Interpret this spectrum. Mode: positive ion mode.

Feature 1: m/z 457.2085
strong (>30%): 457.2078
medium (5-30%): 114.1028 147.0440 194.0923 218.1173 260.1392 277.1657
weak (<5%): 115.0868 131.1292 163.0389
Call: C23H29N4O6+; most likely C23H28N4O6 as [M+H]+. No structure assigned. Estimated probability 0.96. Retention 116 s.
Peak assignments: 114.1028 C5H12N3+; 115.0868 C5H11N2O+; 131.1292 C5H15N4+; 147.0440 C9H7O2+; 163.0389 C9H7O3+; 194.0923 C9H12N3O2+; 218.1173 C13H16NO2+; 260.1392 C14H18N3O2+; 457.2078 C23H29N4O6+ (precursor)

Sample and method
Species: Senegalia roemeriana
Mass spectrometer: Orbitrap Fusion
Sample: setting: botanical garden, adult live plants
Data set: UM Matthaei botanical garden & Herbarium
